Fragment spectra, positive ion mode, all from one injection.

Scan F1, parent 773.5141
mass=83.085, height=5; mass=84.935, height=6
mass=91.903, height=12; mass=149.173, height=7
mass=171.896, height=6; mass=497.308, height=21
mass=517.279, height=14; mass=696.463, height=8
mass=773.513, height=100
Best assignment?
Not annotated. Observed at 622 s.

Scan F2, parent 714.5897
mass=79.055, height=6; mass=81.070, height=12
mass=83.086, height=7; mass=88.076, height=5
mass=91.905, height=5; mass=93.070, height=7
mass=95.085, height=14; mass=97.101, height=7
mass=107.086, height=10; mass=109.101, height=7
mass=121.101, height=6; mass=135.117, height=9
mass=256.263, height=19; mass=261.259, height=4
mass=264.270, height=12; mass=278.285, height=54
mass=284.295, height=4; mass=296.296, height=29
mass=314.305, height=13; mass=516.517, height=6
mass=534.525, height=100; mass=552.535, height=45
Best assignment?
Likely formula C41H79NO8 ([M+H]+, ion C41H80NO8+). Likely class: Sphingolipids. Observed at 623 s.
Annotated peaks: 79.055 = C6H7+ | 81.070 = C6H9+ | 83.086 = C6H11+ | 88.076 = C4H10NO+ | 93.070 = C7H9+ | 95.085 = C7H11+ | 97.101 = C7H13+ | 107.086 = C8H11+ | 109.101 = C8H13+ | 121.101 = C9H13+ | 135.117 = C10H15+ | 256.263 = C16H34NO+ | 261.259 = C19H33+ | 264.270 = C18H34N+ | 278.285 = C19H36N+ | 296.296 = C19H38NO+ | 314.305 = C19H40NO2+ | 534.525 = C35H68NO2+ | 552.535 = C35H70NO3+

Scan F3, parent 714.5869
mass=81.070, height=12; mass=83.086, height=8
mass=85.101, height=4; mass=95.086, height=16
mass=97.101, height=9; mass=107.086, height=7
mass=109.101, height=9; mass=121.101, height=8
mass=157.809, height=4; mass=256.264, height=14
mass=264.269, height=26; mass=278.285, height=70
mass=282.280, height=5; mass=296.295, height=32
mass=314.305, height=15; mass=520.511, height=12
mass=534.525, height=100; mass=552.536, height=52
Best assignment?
Likely formula C41H79NO8 ([M+H]+, ion C41H80NO8+). Likely class: Sphingolipids. Observed at 625 s.
Annotated peaks: 81.070 = C6H9+ | 83.086 = C6H11+ | 85.101 = C6H13+ | 95.086 = C7H11+ | 97.101 = C7H13+ | 107.086 = C8H11+ | 109.101 = C8H13+ | 121.101 = C9H13+ | 256.264 = C16H34NO+ | 264.269 = C18H34N+ | 278.285 = C19H36N+ | 282.280 = C18H36NO+ | 296.295 = C19H38NO+ | 314.305 = C19H40NO2+ | 520.511 = C34H66NO2+ | 534.525 = C35H68NO2+ | 552.536 = C35H70NO3+

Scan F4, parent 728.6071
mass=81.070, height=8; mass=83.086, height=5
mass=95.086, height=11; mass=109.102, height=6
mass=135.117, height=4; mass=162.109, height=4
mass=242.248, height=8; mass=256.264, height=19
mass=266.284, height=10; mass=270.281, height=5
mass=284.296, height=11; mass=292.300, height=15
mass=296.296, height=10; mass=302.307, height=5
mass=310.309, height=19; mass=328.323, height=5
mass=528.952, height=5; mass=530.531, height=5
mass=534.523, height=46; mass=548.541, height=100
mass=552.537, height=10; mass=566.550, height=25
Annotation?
Composition C42H82NO8+; not identified further. Observed at 626 s.
Annotated peaks: 81.070 = C6H9+ | 83.086 = C6H11+ | 95.086 = C7H11+ | 109.102 = C8H13+ | 135.117 = C10H15+ | 242.248 = C15H32NO+ | 256.264 = C16H34NO+ | 266.284 = C18H36N+ | 284.296 = C18H38NO+ | 292.300 = C20H38N+ | 296.296 = C19H38NO+ | 302.307 = C18H40NO2+ | 530.531 = C36H68NO+ | 534.523 = C35H68NO2+ | 548.541 = C36H70NO2+ | 552.537 = C35H70NO3+ | 566.550 = C36H72NO3+

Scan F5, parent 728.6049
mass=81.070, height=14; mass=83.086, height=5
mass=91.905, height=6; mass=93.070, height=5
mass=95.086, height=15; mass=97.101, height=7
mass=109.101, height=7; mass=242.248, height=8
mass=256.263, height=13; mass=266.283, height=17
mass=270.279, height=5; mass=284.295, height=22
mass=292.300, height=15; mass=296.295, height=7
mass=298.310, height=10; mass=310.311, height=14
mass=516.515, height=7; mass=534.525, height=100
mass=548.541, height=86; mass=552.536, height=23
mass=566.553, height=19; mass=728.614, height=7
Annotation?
Composition C42H82NO8+; not identified further. Observed at 629 s.
Annotated peaks: 81.070 = C6H9+ | 83.086 = C6H11+ | 93.070 = C7H9+ | 95.086 = C7H11+ | 97.101 = C7H13+ | 109.101 = C8H13+ | 242.248 = C15H32NO+ | 256.263 = C16H34NO+ | 270.279 = C17H36NO+ | 284.295 = C18H38NO+ | 292.300 = C20H38N+ | 296.295 = C19H38NO+ | 298.310 = C19H40NO+ | 310.311 = C20H40NO+ | 516.515 = C35H66NO+ | 534.525 = C35H68NO2+ | 548.541 = C36H70NO2+ | 552.536 = C35H70NO3+ | 566.553 = C36H72NO3+

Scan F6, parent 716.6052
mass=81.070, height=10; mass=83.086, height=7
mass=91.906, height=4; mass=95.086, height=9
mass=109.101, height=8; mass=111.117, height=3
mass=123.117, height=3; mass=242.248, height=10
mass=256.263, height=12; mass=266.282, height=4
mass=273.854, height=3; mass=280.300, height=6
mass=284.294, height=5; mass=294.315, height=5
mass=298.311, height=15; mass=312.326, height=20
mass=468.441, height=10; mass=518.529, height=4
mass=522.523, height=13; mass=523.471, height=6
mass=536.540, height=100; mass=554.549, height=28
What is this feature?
[M+H]+ of HexCer 35:0;O2, C41H81NO8. Observed at 631 s.
Annotated peaks: 81.070 = C6H9+ | 83.086 = C6H11+ | 95.086 = C7H11+ | 109.101 = C8H13+ | 242.248 = C15H32NO+ | 256.263 = C16H34NO+ | 280.300 = C19H38N+ | 294.315 = C20H40N+ | 298.311 = C19H40NO+ | 312.326 = C20H42NO+ | 468.441 = C29H58NO3+ | 518.529 = C35H68NO+ | 523.471 = C33H63O4+ | 536.540 = C35H70NO2+ | 554.549 = C35H72NO3+

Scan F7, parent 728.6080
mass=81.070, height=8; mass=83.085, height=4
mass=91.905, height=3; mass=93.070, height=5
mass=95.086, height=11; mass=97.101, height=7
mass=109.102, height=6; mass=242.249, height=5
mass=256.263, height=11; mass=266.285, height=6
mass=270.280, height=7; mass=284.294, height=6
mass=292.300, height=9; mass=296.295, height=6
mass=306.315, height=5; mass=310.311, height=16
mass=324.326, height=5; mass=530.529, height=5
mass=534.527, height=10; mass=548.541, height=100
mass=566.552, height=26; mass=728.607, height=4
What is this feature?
Composition C42H82NO8+; not identified further. Observed at 632 s.
Annotated peaks: 81.070 = C6H9+ | 93.070 = C7H9+ | 95.086 = C7H11+ | 97.101 = C7H13+ | 109.102 = C8H13+ | 242.249 = C15H32NO+ | 266.285 = C18H36N+ | 270.280 = C17H36NO+ | 284.294 = C18H38NO+ | 292.300 = C20H38N+ | 296.295 = C19H38NO+ | 306.315 = C21H40N+ | 310.311 = C20H40NO+ | 324.326 = C21H42NO+ | 530.529 = C36H68NO+ | 548.541 = C36H70NO2+ | 566.552 = C36H72NO3+ | 728.607 = C42H82NO8+ (precursor)

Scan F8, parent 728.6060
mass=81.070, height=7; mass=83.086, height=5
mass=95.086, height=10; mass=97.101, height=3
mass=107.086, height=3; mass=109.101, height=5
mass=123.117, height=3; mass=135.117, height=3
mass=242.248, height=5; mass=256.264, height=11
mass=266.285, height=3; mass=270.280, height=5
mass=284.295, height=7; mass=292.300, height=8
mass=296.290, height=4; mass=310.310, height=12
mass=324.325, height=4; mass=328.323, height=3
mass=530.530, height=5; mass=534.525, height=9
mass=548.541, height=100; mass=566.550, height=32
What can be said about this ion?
Composition C42H82NO8+; not identified further. Observed at 632 s.
Annotated peaks: 81.070 = C6H9+ | 83.086 = C6H11+ | 95.086 = C7H11+ | 109.101 = C8H13+ | 242.248 = C15H32NO+ | 256.264 = C16H34NO+ | 270.280 = C17H36NO+ | 284.295 = C18H38NO+ | 292.300 = C20H38N+ | 310.310 = C20H40NO+ | 530.530 = C36H68NO+ | 534.525 = C35H68NO2+ | 548.541 = C36H70NO2+ | 566.550 = C36H72NO3+

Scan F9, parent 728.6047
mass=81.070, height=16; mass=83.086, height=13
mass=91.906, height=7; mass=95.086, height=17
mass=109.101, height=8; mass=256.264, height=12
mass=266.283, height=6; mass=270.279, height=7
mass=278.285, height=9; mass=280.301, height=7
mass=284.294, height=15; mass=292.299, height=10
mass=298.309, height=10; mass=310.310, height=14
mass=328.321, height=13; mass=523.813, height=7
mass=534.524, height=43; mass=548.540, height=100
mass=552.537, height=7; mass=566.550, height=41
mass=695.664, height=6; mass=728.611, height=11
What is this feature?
Composition C42H82NO8+; not identified further. Observed at 638 s.
Annotated peaks: 81.070 = C6H9+ | 83.086 = C6H11+ | 95.086 = C7H11+ | 109.101 = C8H13+ | 256.264 = C16H34NO+ | 266.283 = C18H36N+ | 270.279 = C17H36NO+ | 278.285 = C19H36N+ | 280.301 = C19H38N+ | 292.299 = C20H38N+ | 310.310 = C20H40NO+ | 328.321 = C20H42NO2+ | 534.524 = C35H68NO2+ | 548.540 = C36H70NO2+ | 552.537 = C35H70NO3+ | 566.550 = C36H72NO3+ | 728.611 = C42H82NO8+ (precursor)

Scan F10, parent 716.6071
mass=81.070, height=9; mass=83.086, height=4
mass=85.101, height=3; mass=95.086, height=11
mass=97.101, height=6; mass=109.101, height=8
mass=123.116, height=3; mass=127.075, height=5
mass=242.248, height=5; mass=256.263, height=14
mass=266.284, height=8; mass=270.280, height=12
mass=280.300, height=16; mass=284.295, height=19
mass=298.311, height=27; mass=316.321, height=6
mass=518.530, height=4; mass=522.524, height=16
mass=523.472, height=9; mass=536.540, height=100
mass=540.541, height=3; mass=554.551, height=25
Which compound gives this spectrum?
[M+H]+ of HexCer 35:0;O2, C41H81NO8. Observed at 639 s.
Annotated peaks: 81.070 = C6H9+ | 83.086 = C6H11+ | 95.086 = C7H11+ | 97.101 = C7H13+ | 109.101 = C8H13+ | 127.075 = C7H11O2+ | 242.248 = C15H32NO+ | 256.263 = C16H34NO+ | 266.284 = C18H36N+ | 270.280 = C17H36NO+ | 280.300 = C19H38N+ | 284.295 = C18H38NO+ | 298.311 = C19H40NO+ | 316.321 = C19H42NO2+ | 522.524 = C34H68NO2+ | 523.472 = C33H63O4+ | 536.540 = C35H70NO2+ | 554.551 = C35H72NO3+

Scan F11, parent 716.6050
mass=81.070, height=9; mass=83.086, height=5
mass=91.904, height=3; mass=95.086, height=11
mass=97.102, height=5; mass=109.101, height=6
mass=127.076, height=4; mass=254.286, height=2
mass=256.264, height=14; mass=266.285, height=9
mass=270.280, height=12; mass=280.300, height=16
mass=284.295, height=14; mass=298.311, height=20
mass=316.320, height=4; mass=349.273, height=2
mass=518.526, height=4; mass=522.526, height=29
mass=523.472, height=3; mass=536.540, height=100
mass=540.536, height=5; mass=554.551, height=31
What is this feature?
Composition C41H82NO8+; not identified further. Likely class: Sphingolipids. Observed at 639 s.
Annotated peaks: 81.070 = C6H9+ | 83.086 = C6H11+ | 95.086 = C7H11+ | 97.102 = C7H13+ | 109.101 = C8H13+ | 256.264 = C16H34NO+ | 266.285 = C18H36N+ | 270.280 = C17H36NO+ | 280.300 = C19H38N+ | 284.295 = C18H38NO+ | 298.311 = C19H40NO+ | 522.526 = C34H68NO2+ | 536.540 = C35H70NO2+ | 540.536 = C34H70NO3+ | 554.551 = C35H72NO3+

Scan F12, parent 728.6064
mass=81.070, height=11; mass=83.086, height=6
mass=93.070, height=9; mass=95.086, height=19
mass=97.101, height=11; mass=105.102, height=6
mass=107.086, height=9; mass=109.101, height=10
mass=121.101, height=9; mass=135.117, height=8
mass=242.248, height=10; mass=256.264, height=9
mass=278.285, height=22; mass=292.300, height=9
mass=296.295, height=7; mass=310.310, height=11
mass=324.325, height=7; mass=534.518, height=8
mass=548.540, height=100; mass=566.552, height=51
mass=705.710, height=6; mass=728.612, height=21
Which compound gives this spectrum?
Composition C42H82NO8+; not identified further. Observed at 643 s.
Annotated peaks: 81.070 = C6H9+ | 83.086 = C6H11+ | 93.070 = C7H9+ | 95.086 = C7H11+ | 97.101 = C7H13+ | 107.086 = C8H11+ | 109.101 = C8H13+ | 121.101 = C9H13+ | 135.117 = C10H15+ | 242.248 = C15H32NO+ | 256.264 = C16H34NO+ | 278.285 = C19H36N+ | 292.300 = C20H38N+ | 296.295 = C19H38NO+ | 310.310 = C20H40NO+ | 548.540 = C36H70NO2+ | 566.552 = C36H72NO3+ | 728.612 = C42H82NO8+ (precursor)

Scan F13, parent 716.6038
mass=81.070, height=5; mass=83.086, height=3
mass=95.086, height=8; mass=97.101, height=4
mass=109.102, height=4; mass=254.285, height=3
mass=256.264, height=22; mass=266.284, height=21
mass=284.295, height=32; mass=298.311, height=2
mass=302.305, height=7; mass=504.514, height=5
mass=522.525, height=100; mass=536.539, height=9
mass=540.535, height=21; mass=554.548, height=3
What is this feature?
[M+H]+ of HexCer 35:0;O2, C41H81NO8. Observed at 645 s.
Annotated peaks: 81.070 = C6H9+ | 95.086 = C7H11+ | 256.264 = C16H34NO+ | 266.284 = C18H36N+ | 284.295 = C18H38NO+ | 302.305 = C18H40NO2+ | 504.514 = C34H66NO+ | 522.525 = C34H68NO2+ | 536.539 = C35H70NO2+ | 540.535 = C34H70NO3+

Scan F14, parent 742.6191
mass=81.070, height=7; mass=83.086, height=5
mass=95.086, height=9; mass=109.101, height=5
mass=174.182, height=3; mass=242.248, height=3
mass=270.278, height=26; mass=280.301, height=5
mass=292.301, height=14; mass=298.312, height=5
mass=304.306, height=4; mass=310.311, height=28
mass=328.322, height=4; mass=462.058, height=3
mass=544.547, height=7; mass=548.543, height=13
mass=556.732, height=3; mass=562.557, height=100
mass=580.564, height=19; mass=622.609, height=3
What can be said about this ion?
[M+H-H2O]+ of HexCer 37:0;O3, C43H85NO9. Observed at 649 s.
Annotated peaks: 81.070 = C6H9+ | 83.086 = C6H11+ | 95.086 = C7H11+ | 109.101 = C8H13+ | 270.278 = C17H36NO+ | 280.301 = C19H38N+ | 292.301 = C20H38N+ | 310.311 = C20H40NO+ | 328.322 = C20H42NO2+ | 544.547 = C37H70NO+ | 562.557 = C37H72NO2+

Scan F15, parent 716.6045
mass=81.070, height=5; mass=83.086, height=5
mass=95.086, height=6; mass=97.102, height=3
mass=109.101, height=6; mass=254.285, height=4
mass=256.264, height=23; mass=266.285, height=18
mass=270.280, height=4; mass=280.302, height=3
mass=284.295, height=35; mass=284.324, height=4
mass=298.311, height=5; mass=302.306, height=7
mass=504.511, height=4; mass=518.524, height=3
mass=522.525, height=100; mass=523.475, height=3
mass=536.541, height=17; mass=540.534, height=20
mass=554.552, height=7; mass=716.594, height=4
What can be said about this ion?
[M+H]+ of HexCer 35:0;O2, C41H81NO8. Observed at 650 s.
Annotated peaks: 81.070 = C6H9+ | 83.086 = C6H11+ | 95.086 = C7H11+ | 109.101 = C8H13+ | 256.264 = C16H34NO+ | 266.285 = C18H36N+ | 284.295 = C18H38NO+ | 298.311 = C19H40NO+ | 302.306 = C18H40NO2+ | 522.525 = C34H68NO2+ | 536.541 = C35H70NO2+ | 540.534 = C34H70NO3+ | 554.552 = C35H72NO3+

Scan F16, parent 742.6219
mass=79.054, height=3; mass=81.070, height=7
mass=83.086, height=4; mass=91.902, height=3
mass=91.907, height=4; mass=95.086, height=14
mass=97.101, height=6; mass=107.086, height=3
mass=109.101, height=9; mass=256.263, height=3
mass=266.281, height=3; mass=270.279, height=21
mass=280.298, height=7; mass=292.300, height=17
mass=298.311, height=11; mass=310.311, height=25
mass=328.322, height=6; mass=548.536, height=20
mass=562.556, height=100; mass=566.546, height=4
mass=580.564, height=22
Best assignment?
[M+H-H2O]+ of HexCer 37:0;O3, C43H85NO9. Observed at 651 s.
Annotated peaks: 81.070 = C6H9+ | 83.086 = C6H11+ | 95.086 = C7H11+ | 97.101 = C7H13+ | 109.101 = C8H13+ | 270.279 = C17H36NO+ | 292.300 = C20H38N+ | 298.311 = C19H40NO+ | 310.311 = C20H40NO+ | 328.322 = C20H42NO2+ | 562.556 = C37H72NO2+

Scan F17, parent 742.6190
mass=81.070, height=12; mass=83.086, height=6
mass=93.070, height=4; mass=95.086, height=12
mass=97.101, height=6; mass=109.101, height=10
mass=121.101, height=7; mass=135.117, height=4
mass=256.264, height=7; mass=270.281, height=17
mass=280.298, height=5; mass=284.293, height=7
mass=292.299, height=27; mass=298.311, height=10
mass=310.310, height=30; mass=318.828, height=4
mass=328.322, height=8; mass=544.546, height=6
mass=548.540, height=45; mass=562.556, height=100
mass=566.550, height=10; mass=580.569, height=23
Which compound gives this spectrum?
[M+H-H2O]+ of HexCer 37:0;O3, C43H85NO9. Observed at 652 s.
Annotated peaks: 81.070 = C6H9+ | 83.086 = C6H11+ | 93.070 = C7H9+ | 95.086 = C7H11+ | 97.101 = C7H13+ | 109.101 = C8H13+ | 121.101 = C9H13+ | 256.264 = C16H34NO+ | 292.299 = C20H38N+ | 298.311 = C19H40NO+ | 310.310 = C20H40NO+ | 328.322 = C20H42NO2+ | 544.546 = C37H70NO+ | 548.540 = C36H70NO2+ | 562.556 = C37H72NO2+ | 566.550 = C36H72NO3+ | 580.569 = C37H74NO3+

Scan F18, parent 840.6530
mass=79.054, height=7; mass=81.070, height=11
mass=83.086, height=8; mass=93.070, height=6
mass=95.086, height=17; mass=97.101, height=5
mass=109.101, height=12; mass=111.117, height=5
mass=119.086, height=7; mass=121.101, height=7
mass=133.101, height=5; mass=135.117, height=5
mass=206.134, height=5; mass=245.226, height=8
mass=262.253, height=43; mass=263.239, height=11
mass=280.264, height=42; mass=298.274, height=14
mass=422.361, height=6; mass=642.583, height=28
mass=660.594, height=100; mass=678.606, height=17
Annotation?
[M+H]+ of HexCer 42:3;O4, C48H89NO10. Observed at 653 s.
Annotated peaks: 79.054 = C6H7+ | 81.070 = C6H9+ | 83.086 = C6H11+ | 93.070 = C7H9+ | 95.086 = C7H11+ | 97.101 = C7H13+ | 109.101 = C8H13+ | 111.117 = C8H15+ | 119.086 = C9H11+ | 121.101 = C9H13+ | 133.101 = C10H13+ | 135.117 = C10H15+ | 245.226 = C18H29+ | 262.253 = C18H32N+ | 280.264 = C18H34NO+ | 298.274 = C18H36NO2+ | 642.583 = C42H76NO3+ | 660.594 = C42H78NO4+ | 678.606 = C42H80NO5+

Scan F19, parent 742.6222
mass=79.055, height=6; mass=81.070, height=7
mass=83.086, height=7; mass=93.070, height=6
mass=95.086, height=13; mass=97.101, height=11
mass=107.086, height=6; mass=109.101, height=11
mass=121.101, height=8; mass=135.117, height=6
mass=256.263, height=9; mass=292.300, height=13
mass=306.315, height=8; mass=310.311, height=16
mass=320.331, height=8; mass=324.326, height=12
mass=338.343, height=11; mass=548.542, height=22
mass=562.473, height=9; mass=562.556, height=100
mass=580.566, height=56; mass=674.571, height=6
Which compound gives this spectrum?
[M+H-H2O]+ of HexCer 37:0;O3, C43H85NO9. Observed at 662 s.
Annotated peaks: 79.055 = C6H7+ | 81.070 = C6H9+ | 83.086 = C6H11+ | 93.070 = C7H9+ | 95.086 = C7H11+ | 97.101 = C7H13+ | 107.086 = C8H11+ | 109.101 = C8H13+ | 121.101 = C9H13+ | 135.117 = C10H15+ | 256.263 = C16H34NO+ | 292.300 = C20H38N+ | 306.315 = C21H40N+ | 310.311 = C20H40NO+ | 320.331 = C22H42N+ | 324.326 = C21H42NO+ | 338.343 = C22H44NO+ | 548.542 = C36H70NO2+ | 562.556 = C37H72NO2+ | 580.566 = C37H74NO3+ | 674.571 = C42H76NO5+ loss of CH8O3

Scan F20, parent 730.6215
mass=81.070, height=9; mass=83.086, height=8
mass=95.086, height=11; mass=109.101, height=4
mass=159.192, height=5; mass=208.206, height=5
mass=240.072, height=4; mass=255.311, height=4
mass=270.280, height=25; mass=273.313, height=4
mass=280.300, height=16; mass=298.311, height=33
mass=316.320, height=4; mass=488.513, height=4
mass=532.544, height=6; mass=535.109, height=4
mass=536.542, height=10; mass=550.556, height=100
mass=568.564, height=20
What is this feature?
Likely formula C42H83NO8 ([M+H]+, ion C42H84NO8+). Likely class: Sphingolipids. Observed at 664 s.
Annotated peaks: 81.070 = C6H9+ | 83.086 = C6H11+ | 95.086 = C7H11+ | 109.101 = C8H13+ | 208.206 = C14H26N+ | 240.072 = C7H14NO8+ | 270.280 = C17H36NO+ | 280.300 = C19H38N+ | 298.311 = C19H40NO+ | 532.544 = C36H70NO+ | 536.542 = C35H70NO2+ | 550.556 = C36H72NO2+

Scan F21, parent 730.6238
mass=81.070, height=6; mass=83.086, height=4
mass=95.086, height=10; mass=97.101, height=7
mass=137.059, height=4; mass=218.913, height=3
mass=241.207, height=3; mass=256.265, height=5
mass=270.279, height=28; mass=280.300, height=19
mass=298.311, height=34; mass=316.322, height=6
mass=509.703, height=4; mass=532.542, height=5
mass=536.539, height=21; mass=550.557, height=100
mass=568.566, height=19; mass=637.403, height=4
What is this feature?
Likely formula C42H83NO8 ([M+H]+, ion C42H84NO8+). Likely class: Sphingolipids. Observed at 665 s.
Annotated peaks: 81.070 = C6H9+ | 95.086 = C7H11+ | 97.101 = C7H13+ | 270.279 = C17H36NO+ | 280.300 = C19H38N+ | 298.311 = C19H40NO+ | 316.322 = C19H42NO2+ | 536.539 = C35H70NO2+ | 550.557 = C36H72NO2+ | 568.566 = C36H74NO3+

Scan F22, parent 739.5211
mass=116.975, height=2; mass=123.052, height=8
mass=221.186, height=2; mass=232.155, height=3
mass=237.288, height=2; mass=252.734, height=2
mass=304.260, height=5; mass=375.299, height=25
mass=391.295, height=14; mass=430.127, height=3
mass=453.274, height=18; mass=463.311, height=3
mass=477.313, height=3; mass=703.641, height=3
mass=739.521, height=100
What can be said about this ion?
No confident match or formula. Observed at 666 s.

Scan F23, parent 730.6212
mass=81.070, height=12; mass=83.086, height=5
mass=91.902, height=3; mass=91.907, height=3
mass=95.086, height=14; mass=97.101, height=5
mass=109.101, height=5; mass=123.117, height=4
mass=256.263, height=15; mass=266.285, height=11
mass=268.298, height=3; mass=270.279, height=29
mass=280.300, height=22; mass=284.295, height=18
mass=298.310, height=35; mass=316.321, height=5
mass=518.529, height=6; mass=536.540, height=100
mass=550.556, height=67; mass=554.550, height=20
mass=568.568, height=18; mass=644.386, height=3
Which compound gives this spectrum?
Likely formula C42H83NO8 ([M+H]+, ion C42H84NO8+). Likely class: Sphingolipids. Observed at 667 s.
Annotated peaks: 81.070 = C6H9+ | 83.086 = C6H11+ | 95.086 = C7H11+ | 97.101 = C7H13+ | 109.101 = C8H13+ | 123.117 = C9H15+ | 256.263 = C16H34NO+ | 266.285 = C18H36N+ | 270.279 = C17H36NO+ | 280.300 = C19H38N+ | 284.295 = C18H38NO+ | 298.310 = C19H40NO+ | 316.321 = C19H42NO2+ | 518.529 = C35H68NO+ | 536.540 = C35H70NO2+ | 550.556 = C36H72NO2+ | 554.550 = C35H72NO3+ | 568.568 = C36H74NO3+

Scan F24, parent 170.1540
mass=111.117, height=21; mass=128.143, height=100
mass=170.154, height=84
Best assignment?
Likely formula C10H19NO ([M+H]+, ion C10H20NO+). Observed at 672 s.
Annotated peaks: 111.117 = C8H15+ loss of C2H5NO | 128.143 = C8H18N+ loss of C2H2O | 170.154 = C10H20NO+ (precursor)

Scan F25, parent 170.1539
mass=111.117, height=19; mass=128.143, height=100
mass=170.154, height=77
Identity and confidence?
Likely formula C10H19NO ([M+H]+, ion C10H20NO+). Observed at 678 s.
Annotated peaks: 111.117 = C8H15+ loss of C2H5NO | 128.143 = C8H18N+ loss of C2H2O | 170.154 = C10H20NO+ (precursor)

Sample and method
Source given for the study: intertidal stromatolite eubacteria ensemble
Mass spectrometer: Q Exactive
Preparation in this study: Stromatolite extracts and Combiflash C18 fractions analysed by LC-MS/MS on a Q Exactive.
Setting: intertidal pool
Study: South African Stromatolites 03/18 Scoenmakerskop
Repository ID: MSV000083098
